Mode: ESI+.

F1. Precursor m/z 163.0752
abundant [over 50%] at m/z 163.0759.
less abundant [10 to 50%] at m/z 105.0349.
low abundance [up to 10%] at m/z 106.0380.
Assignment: Composition C10H11O2+; not identified further. Possibly formed in the source. Elutes at 366 s.
Annotated peaks: m/z 105.0349 C7H5O+ (loss of C3H6O); m/z 163.0759 C10H11O2+ (precursor)

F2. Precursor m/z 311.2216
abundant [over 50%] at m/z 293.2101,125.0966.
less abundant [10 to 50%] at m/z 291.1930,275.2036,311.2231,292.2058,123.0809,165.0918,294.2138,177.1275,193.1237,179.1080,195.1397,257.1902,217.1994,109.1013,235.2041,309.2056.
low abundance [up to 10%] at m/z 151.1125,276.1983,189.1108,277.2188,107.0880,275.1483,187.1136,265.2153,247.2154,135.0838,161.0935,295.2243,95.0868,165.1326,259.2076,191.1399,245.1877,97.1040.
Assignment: Composition C18H31O4+; not identified further. Elutes at 347 s.
Annotated peaks: m/z 95.0868 C7H11+; m/z 109.1013 C8H13+; m/z 123.0809 C8H11O+ (loss of C10H20O3); m/z 125.0966 C8H13O+ (loss of C10H18O3); m/z 151.1125 C10H15O+ (loss of C8H16O3); m/z 165.0918 C10H13O2+ (loss of C8H18O2); m/z 177.1275 C12H17O+ (loss of C6H14O3); m/z 179.1080 C11H15O2+ (loss of C7H16O2); m/z 189.1108 C9H17O4+ (loss of C9H14); m/z 193.1237 C12H17O2+ (loss of C6H14O2); m/z 195.1397 C12H19O2+ (loss of C6H12O2); m/z 235.2041 C16H27O+ (loss of C2H4O3); m/z 245.1877 C17H25O+ (loss of CH6O3); m/z 257.1902 C18H25O+ (loss of 3 H2O); m/z 265.2153 C17H29O2+ (loss of CH2O2); m/z 275.2036 C18H27O2+ (loss of 2 H2O); m/z 293.2101 C18H29O3+ (loss of H2O); m/z 311.2231 C18H31O4+ (precursor)

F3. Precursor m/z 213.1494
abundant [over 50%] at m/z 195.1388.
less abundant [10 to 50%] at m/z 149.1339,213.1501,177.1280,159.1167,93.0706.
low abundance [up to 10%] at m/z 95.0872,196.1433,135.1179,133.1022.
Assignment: Level 3: related to the [M+H]+ ion of Loliolide, CC1(C)CC(O)CC2(C)OC(=O)C=C12, with +CH4 (+16.0313 Da). So [M+H]+ of C12H20O3. The scaffold is a hypothesis. Elutes at 319 s.
Annotated peaks: m/z 93.0706 C7H9+ (loss of C5H12O3); m/z 95.0872 C7H11+ (loss of C5H10O3); m/z 133.1022 C10H13+ (loss of C2H8O3); m/z 135.1179 C10H15+ (loss of C2H6O3); m/z 149.1339 C11H17+ (loss of CH2O2 + H2O); m/z 159.1167 C12H15+ (loss of 3 H2O); m/z 177.1280 C12H17O+ (loss of 2 H2O); m/z 195.1388 C12H19O2+ (loss of H2O); m/z 213.1501 C12H21O3+ (precursor)

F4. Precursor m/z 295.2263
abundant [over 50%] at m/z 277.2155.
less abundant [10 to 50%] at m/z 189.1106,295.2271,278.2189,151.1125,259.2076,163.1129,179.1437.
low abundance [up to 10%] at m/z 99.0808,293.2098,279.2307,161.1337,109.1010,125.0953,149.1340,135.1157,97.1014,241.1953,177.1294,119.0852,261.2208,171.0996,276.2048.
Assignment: Composition C18H31O3+; not identified further. Elutes at 300 s.
Annotated peaks: m/z 97.1014 C7H13+ (loss of C11H18O3); m/z 99.0808 C6H11O+ (loss of C12H20O2); m/z 109.1010 C8H13+ (loss of C10H18O3); m/z 119.0852 C9H11+ (loss of C9H20O3); m/z 125.0953 C8H13O+ (loss of C10H18O2); m/z 135.1157 C10H15+ (loss of C8H16O3); m/z 149.1340 C11H17+ (loss of C7H14O3); m/z 151.1125 C10H15O+ (loss of C8H16O2); m/z 161.1337 C12H17+ (loss of C6H14O3); m/z 163.1129 C11H15O+ (loss of C7H16O2); m/z 171.0996 C9H15O3+ (loss of C9H16); m/z 177.1294 C12H17O+ (loss of C6H14O2); m/z 179.1437 C12H19O+ (loss of C6H12O2); m/z 241.1953 C18H25+ (loss of 3 H2O); m/z 259.2076 C18H27O+ (loss of 2 H2O); m/z 277.2155 C18H29O2+ (loss of H2O); m/z 295.2271 C18H31O3+ (precursor)

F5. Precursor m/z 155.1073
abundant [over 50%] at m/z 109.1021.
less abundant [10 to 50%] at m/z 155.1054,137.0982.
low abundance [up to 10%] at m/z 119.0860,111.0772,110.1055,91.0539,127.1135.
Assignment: Composition C9H15O2+; not identified further. This ion alone may not settle the call. Elutes at 322 s.
Annotated peaks: m/z 91.0539 C7H7+ (loss of C2H8O2); m/z 109.1021 C8H13+ (loss of CH2O2); m/z 119.0860 C9H11+ (loss of 2 H2O); m/z 127.1135 C8H15O+ (loss of CO); m/z 155.1054 C9H15O2+ (precursor)

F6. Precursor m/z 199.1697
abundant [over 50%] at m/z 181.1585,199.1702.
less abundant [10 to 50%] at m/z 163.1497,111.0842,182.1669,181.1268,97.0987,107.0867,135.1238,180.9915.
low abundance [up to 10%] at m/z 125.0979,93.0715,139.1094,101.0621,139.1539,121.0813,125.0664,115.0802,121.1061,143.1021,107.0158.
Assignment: Ion C12H23O2+, likely [M+H]+ of C12H22O2; structure open. Class: Lactones. Elutes at 348 s.
Annotated peaks: m/z 93.0715 C7H9+ (loss of C5H14O2); m/z 107.0867 C8H11+ (loss of C4H12O2); m/z 125.0979 C8H13O+ (loss of C4H10O); m/z 163.1497 C12H19+ (loss of 2 H2O); m/z 181.1585 C12H21O+ (loss of H2O); m/z 199.1702 C12H23O2+ (precursor)
Chance of each structure for C12H22O2 [M+H]+: 5-Dodecanolide, CCCCCCCC1CCCC(=O)O1: 5%; gamma-Dodecalactone, CCCCCCCCC1CCC(=O)O1: 4%; 6-hexyl-4-methyloxan-2-one, CCCCCCC1CC(C)CC(=O)O1: 4%; other: 87%

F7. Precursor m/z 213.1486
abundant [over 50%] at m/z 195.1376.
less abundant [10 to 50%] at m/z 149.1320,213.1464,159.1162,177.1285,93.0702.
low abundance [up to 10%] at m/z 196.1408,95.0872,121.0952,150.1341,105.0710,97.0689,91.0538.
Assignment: Composition C12H21O3+; not identified further. Elutes at 316 s.
Annotated peaks: m/z 91.0538 C7H7+ (loss of C5H14O3); m/z 93.0702 C7H9+ (loss of C5H12O3); m/z 95.0872 C7H11+ (loss of C5H10O3); m/z 105.0710 C8H9+ (loss of C4H12O3); m/z 149.1320 C11H17+ (loss of CH2O2 + H2O); m/z 159.1162 C12H15+ (loss of 3 H2O); m/z 177.1285 C12H17O+ (loss of 2 H2O); m/z 195.1376 C12H19O2+ (loss of H2O); m/z 213.1464 C12H21O3+ (precursor)

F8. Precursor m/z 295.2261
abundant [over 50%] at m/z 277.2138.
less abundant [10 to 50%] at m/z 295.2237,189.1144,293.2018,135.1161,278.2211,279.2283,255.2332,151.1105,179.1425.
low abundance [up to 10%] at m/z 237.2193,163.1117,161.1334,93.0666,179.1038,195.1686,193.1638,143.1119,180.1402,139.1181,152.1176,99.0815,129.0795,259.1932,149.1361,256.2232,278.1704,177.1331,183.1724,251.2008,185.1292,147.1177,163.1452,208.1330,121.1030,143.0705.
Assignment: Composition C18H31O3+; not identified further. Elutes at 434 s.
Annotated peaks: m/z 99.0815 C6H11O+ (loss of C12H20O2); m/z 121.1030 C9H13+ (loss of C9H18O3); m/z 135.1161 C10H15+ (loss of C8H16O3); m/z 143.0705 C7H11O3+ (loss of C11H20); m/z 147.1177 C11H15+ (loss of C7H16O3); m/z 151.1105 C10H15O+ (loss of C8H16O2); m/z 161.1334 C12H17+ (loss of C6H14O3); m/z 163.1117 C11H15O+ (loss of C7H16O2); m/z 179.1425 C12H19O+ (loss of C6H12O2); m/z 183.1724 C12H23O+ (loss of C6H8O2); m/z 237.2193 C16H29O+ (loss of C2H2O2); m/z 251.2008 C16H27O2+ (loss of C2H4O); m/z 277.2138 C18H29O2+ (loss of H2O); m/z 295.2237 C18H31O3+ (precursor)

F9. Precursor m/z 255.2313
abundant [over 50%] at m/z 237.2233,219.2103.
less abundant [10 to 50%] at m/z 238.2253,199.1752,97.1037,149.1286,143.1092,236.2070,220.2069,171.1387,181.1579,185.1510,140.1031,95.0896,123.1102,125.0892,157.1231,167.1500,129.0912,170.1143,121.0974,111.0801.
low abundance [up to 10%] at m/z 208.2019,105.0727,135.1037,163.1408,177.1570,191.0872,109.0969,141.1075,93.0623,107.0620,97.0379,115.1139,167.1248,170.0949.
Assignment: Composition C16H31O2+; not identified further. Class: Lactones. Elutes at 347 s.
Annotated peaks: m/z 111.0801 C7H11O+ (loss of C9H20O); m/z 129.0912 C7H13O2+ (loss of C9H18); m/z 157.1231 C9H17O2+ (loss of C7H14); m/z 171.1387 C10H19O2+ (loss of C6H12); m/z 181.1579 C12H21O+ (loss of C4H10O); m/z 219.2103 C16H27+ (loss of 2 H2O); m/z 237.2233 C16H29O+ (loss of H2O)
Chance of each structure for C16H30O2 [M+H]+: 5-hexadecanolide, CCCCCCCCCCCC1CCCC(=O)O1: 14%; other: 86%

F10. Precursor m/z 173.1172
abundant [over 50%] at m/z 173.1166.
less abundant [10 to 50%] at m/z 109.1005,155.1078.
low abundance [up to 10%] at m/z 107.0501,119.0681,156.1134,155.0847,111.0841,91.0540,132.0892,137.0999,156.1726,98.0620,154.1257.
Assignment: Ion C9H17O3+, likely [M+H]+ of C9H16O3; structure open. Elutes at 305 s.
Annotated peaks: m/z 91.0540 C7H7+ (loss of C2H10O3); m/z 107.0501 C7H7O+ (loss of C2H10O2); m/z 109.1005 C8H13+ (loss of CH2O2 + H2O); m/z 155.1078 C9H15O2+ (loss of H2O); m/z 173.1166 C9H17O3+ (precursor)
Chance of each structure for C9H16O3 [M+H]+: Hexacyclonate, O=C(O)CC1(CO)CCCCC1: 39%; 5-hydroxy-3,5,7-trimethyloxepan-2-one, CC1CC(C)(O)CC(C)C(=O)O1: 12%; CC(O)C1OC2(C)CCCC1O2: 6%; other: 43%

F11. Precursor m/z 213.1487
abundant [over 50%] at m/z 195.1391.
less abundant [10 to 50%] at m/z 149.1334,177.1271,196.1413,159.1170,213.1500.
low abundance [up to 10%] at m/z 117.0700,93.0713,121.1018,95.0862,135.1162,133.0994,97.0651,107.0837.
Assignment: Ion C12H21O3+, likely [M+H]+ of C12H20O3; structure open. Elutes at 315 s.
Annotated peaks: m/z 93.0713 C7H9+ (loss of C5H12O3); m/z 95.0862 C7H11+ (loss of C5H10O3); m/z 97.0651 C6H9O+ (loss of C6H12O2); m/z 107.0837 C8H11+ (loss of C4H10O3); m/z 117.0700 C9H9+ (loss of C3H12O3); m/z 121.1018 C9H13+ (loss of C3H8O3); m/z 133.0994 C10H13+ (loss of C2H8O3); m/z 135.1162 C10H15+ (loss of C2H6O3); m/z 149.1334 C11H17+ (loss of CH2O2 + H2O); m/z 159.1170 C12H15+ (loss of 3 H2O); m/z 177.1271 C12H17O+ (loss of 2 H2O); m/z 195.1391 C12H19O2+ (loss of H2O); m/z 213.1500 C12H21O3+ (precursor)
Chance of each structure: Dodecanedioic acid, O=C(O)CCCCCCCCCCC(=O)O as [M+H-H2O]+: 17%; oxacyclotridecane-2,9-dione, O=C1CCCCCCC(=O)OCCCC1 as [M+H]+: 5%; other: 78%

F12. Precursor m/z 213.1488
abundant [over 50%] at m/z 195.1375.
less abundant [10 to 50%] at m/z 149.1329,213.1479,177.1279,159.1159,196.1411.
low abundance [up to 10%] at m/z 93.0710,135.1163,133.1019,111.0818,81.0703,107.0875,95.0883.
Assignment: Ion C12H21O3+, likely [M+H]+ of C12H20O3; structure open. Elutes at 309 s.
Annotated peaks: m/z 81.0703 C6H9+ (loss of C6H12O3); m/z 93.0710 C7H9+ (loss of C5H12O3); m/z 111.0818 C7H11O+ (loss of C5H10O2); m/z 133.1019 C10H13+ (loss of C2H8O3); m/z 135.1163 C10H15+ (loss of C2H6O3); m/z 149.1329 C11H17+ (loss of CH2O2 + H2O); m/z 159.1159 C12H15+ (loss of 3 H2O); m/z 177.1279 C12H17O+ (loss of 2 H2O); m/z 195.1375 C12H19O2+ (loss of H2O); m/z 213.1479 C12H21O3+ (precursor)
Chance of each structure: Dodecanedioic acid, O=C(O)CCCCCCCCCCC(=O)O as [M+H-H2O]+: 17%; oxacyclotridecane-2,9-dione, O=C1CCCCCCC(=O)OCCCC1 as [M+H]+: 5%; other: 78%

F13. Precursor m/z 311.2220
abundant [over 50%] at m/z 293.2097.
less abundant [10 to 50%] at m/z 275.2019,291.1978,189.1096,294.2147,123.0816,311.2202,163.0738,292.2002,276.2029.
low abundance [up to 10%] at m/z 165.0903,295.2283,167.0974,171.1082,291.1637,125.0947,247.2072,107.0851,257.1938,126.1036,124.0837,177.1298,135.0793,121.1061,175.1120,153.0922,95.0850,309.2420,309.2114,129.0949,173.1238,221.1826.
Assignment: Composition C18H31O4+; not identified further. Elutes at 349 s.
Annotated peaks: m/z 95.0850 C7H11+; m/z 107.0851 C8H11+; m/z 123.0816 C8H11O+ (loss of C10H20O3); m/z 125.0947 C8H13O+ (loss of C10H18O3); m/z 135.0793 C9H11O+ (loss of C9H20O3); m/z 153.0922 C9H13O2+ (loss of C9H18O2); m/z 163.0738 C10H11O2+ (loss of C8H20O2); m/z 165.0903 C10H13O2+ (loss of C8H18O2); m/z 247.2072 C17H27O+ (loss of CH2O2 + H2O); m/z 275.2019 C18H27O2+ (loss of 2 H2O); m/z 293.2097 C18H29O3+ (loss of H2O); m/z 311.2202 C18H31O4+ (precursor)

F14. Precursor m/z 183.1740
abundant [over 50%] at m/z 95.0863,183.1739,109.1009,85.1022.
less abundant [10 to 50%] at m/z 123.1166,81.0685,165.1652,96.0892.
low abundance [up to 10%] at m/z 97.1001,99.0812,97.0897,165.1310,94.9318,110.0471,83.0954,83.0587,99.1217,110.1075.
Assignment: Composition C12H23O+; not identified further. Elutes at 375 s.
Annotated peaks: m/z 81.0685 C6H9+ (loss of C6H14O); m/z 85.1022 C6H13+ (loss of C6H10O); m/z 95.0863 C7H11+ (loss of C5H12O); m/z 97.1001 C7H13+ (loss of C5H10O); m/z 99.0812 C6H11O+ (loss of C6H12); m/z 109.1009 C8H13+ (loss of C4H10O); m/z 123.1166 C9H15+ (loss of C3H8O); m/z 165.1652 C12H21+ (loss of H2O); m/z 183.1739 C12H23O+ (precursor)

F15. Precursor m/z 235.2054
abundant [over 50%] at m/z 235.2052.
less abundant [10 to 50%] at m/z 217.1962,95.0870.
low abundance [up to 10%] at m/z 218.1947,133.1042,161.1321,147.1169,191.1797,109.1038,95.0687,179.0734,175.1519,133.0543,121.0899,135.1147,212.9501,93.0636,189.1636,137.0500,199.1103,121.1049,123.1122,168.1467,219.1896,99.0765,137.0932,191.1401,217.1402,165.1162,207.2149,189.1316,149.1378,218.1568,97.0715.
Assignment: Composition C16H27O+; not identified further. Elutes at 324 s.
Annotated peaks: m/z 95.0870 C7H11+ (loss of C9H16O); m/z 147.1169 C11H15+ (loss of C5H12O); m/z 161.1321 C12H17+ (loss of C4H10O); m/z 189.1636 C14H21+ (loss of C2H6O); m/z 191.1797 C14H23+ (loss of C2H4O); m/z 217.1962 C16H25+ (loss of H2O); m/z 235.2052 C16H27O+ (precursor)

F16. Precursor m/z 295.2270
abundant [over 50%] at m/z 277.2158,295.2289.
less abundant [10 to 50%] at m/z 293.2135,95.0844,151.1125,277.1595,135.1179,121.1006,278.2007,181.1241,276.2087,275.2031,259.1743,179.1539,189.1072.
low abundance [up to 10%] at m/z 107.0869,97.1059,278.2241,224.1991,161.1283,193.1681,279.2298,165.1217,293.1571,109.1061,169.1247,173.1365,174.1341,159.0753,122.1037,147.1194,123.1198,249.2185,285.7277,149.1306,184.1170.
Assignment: Composition C18H31O3+; not identified further. Elutes at 271 s.
Annotated peaks: m/z 95.0844 C7H11+; m/z 107.0869 C8H11+ (loss of C10H20O3); m/z 121.1006 C9H13+ (loss of C9H18O3); m/z 135.1179 C10H15+ (loss of C8H16O3); m/z 149.1306 C11H17+ (loss of C7H14O3); m/z 151.1125 C10H15O+ (loss of C8H16O2); m/z 181.1241 C11H17O2+ (loss of C7H14O); m/z 249.2185 C17H29O+ (loss of CH2O2); m/z 277.2158 C18H29O2+ (loss of H2O); m/z 295.2289 C18H31O3+ (precursor)

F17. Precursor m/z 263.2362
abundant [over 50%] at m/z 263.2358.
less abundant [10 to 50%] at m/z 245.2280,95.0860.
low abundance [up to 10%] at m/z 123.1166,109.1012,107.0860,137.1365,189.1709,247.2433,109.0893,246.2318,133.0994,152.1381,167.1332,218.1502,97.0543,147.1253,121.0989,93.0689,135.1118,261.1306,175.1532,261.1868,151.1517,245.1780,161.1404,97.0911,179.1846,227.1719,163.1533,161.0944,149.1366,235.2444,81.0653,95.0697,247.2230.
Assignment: Composition C18H31O+; not identified further. Elutes at 440 s.
Annotated peaks: m/z 93.0689 C7H9+ (loss of C11H22O); m/z 95.0860 C7H11+ (loss of C11H20O); m/z 107.0860 C8H11+ (loss of C10H20O); m/z 109.1012 C8H13+ (loss of C10H18O); m/z 123.1166 C9H15+ (loss of C9H16O); m/z 133.0994 C10H13+ (loss of C8H18O); m/z 235.2444 C17H31+ (loss of CO); m/z 245.2280 C18H29+ (loss of H2O); m/z 263.2358 C18H31O+ (precursor)

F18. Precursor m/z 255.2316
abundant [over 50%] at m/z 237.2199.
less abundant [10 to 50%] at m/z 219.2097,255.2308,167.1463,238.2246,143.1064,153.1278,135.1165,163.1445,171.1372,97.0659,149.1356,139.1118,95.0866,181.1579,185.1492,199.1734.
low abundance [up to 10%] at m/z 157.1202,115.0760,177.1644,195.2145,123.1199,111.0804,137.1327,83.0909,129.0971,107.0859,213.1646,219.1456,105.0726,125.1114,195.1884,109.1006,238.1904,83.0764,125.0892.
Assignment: Composition C16H31O2+; not identified further. Elutes at 350 s.
Annotated peaks: m/z 95.0866 C7H11+ (loss of C9H20O2); m/z 97.0659 C6H9O+ (loss of C10H22O); m/z 107.0859 C8H11+ (loss of C8H20O2); m/z 109.1006 C8H13+ (loss of C8H18O2); m/z 111.0804 C7H11O+ (loss of C9H20O); m/z 115.0760 C6H11O2+ (loss of C10H20); m/z 135.1165 C10H15+ (loss of C6H16O2); m/z 137.1327 C10H17+ (loss of C6H14O2); m/z 139.1118 C9H15O+ (loss of C7H16O); m/z 143.1064 C8H15O2+ (loss of C8H16); m/z 153.1278 C10H17O+ (loss of C6H14O); m/z 171.1372 C10H19O2+ (loss of C6H12); m/z 177.1644 C13H21+ (loss of C3H10O2); m/z 181.1579 C12H21O+ (loss of C4H10O); m/z 219.2097 C16H27+ (loss of 2 H2O); m/z 237.2199 C16H29O+ (loss of H2O); m/z 255.2308 C16H31O2+ (precursor)

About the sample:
Source given for the study: environmental samples
Mass spectrometer: maXis
Study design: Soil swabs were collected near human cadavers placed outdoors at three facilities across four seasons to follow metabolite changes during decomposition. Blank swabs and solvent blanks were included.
Material: soil swab near human cadaver
Method: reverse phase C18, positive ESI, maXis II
Setting: semi-arid steppe facility
Treatment: cadaver decomposition
Project: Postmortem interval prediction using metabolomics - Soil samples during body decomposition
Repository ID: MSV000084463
